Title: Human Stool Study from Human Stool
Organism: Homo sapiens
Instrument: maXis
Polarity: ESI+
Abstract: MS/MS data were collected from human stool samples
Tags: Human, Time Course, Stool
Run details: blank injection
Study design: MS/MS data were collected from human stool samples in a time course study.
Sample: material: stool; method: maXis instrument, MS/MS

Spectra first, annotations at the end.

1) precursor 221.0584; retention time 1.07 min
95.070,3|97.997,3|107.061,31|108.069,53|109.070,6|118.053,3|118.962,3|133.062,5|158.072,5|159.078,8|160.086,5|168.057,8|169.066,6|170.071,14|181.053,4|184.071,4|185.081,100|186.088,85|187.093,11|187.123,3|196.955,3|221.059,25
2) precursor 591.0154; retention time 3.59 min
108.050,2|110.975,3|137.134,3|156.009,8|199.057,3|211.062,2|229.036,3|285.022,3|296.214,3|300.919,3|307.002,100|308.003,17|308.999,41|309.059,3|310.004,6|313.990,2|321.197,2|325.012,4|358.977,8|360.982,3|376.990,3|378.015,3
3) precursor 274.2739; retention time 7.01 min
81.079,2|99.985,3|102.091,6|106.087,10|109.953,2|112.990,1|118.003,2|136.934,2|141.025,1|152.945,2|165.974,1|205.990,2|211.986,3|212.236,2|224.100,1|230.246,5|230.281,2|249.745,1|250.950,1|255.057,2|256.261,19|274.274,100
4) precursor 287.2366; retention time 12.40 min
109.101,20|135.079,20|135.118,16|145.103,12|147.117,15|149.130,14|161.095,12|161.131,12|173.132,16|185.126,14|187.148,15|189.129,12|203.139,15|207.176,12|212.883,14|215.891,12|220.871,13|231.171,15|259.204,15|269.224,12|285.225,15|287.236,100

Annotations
1 (221.0584): Ion C10H10ClN4+, likely [M+H]+ of C10H9ClN4; structure open. Estimated probability 0.93.
Candidates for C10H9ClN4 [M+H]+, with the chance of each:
  4-N-(6-chloropyridazin-3-yl)benzene-1,4-diamine, Nc1ccc(Nc2ccc(Cl)nn2)cc1, p=0.28
  4-N-(5-chloropyrimidin-2-yl)benzene-1,4-diamine, Nc1ccc(Nc2ncc(Cl)cn2)cc1, p=0.04
  Nc1ccc(Nc2nccc(Cl)n2)cc1 (in silico), p=0.03
  none of these, p=0.65
Assigned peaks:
  221.059 = C10H10ClN4+ precursor
  185.081 = C10H9N4+ loss of HCl
  181.053 = C9H10ClN2+ loss of CN2
  170.071 = C10H8N3+ loss of H2ClN
  160.086 = C9H10N3+ loss of CClN
  158.072 = C9H8N3+ loss of CH2ClN
  107.061 = C6H7N2+ loss of C4H3ClN2
2 (591.0154): Composition C20H18Cl2N8NaO4S2+; not identified further. Likely class: Benzene and substituted derivatives. Estimated probability 0.97.
3 (274.2739): Composition C16H36NO2+; not identified further. Estimated probability 0.94.
Candidates, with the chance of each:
  Palmitic acid, CCCCCCCCCCCCCCCC(=O)O as [M+NH4]+, p=0.25
  Lauryldiethanolamine, CCCCCCCCCCCCN(CCO)CCO as [M+H]+, p=0.17
  none of these, p=0.58
Assigned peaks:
  274.274 = C16H36NO2+ precursor
  256.261 = C16H34NO+ loss of H2O
  230.246 = C14H32NO+ loss of C2H4O
  212.236 = C14H30N+ loss of C2H6O2
  106.087 = C4H12NO2+ loss of C12H24
  102.091 = C5H12NO+ loss of C11H24O
4 (287.2366): Composition C20H31O+; not identified further.
Candidates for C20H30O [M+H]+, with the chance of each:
  Kaurenal, C=C1CC23CCC4C(C)(C=O)CCCC4(C)C2CCC1C3, p=0.06
  isopimara-7,15-dien-3-one, C=CC1(C)CCC2C(=CCC3C(C)(C)C(=O)CCC23C)C1, p=0.04
  isopimaral, C=CC1(C)CCC2C(=CCC3C(C)(C=O)CCCC23C)C1, p=0.03
  none of these, p=0.87
Assigned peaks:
  287.236 = C20H31O+ precursor
  269.224 = C20H29+ loss of H2O
  259.204 = C18H27O+ loss of C2H4
  207.176 = C14H23O+ loss of C6H8
  189.129 = C13H17O+ loss of C7H14
  187.148 = C14H19+ loss of C6H12O
  173.132 = C13H17+ loss of C7H14O
  161.131 = C12H17+ loss of C8H14O
  161.095 = C11H13O+ loss of C9H18
  147.117 = C11H15+ loss of C9H16O
  145.103 = C11H13+ loss of C9H18O
  135.118 = C10H15+ loss of C10H16O
  135.079 = C9H11O+ loss of C11H20
  109.101 = C8H13+ loss of C12H18O
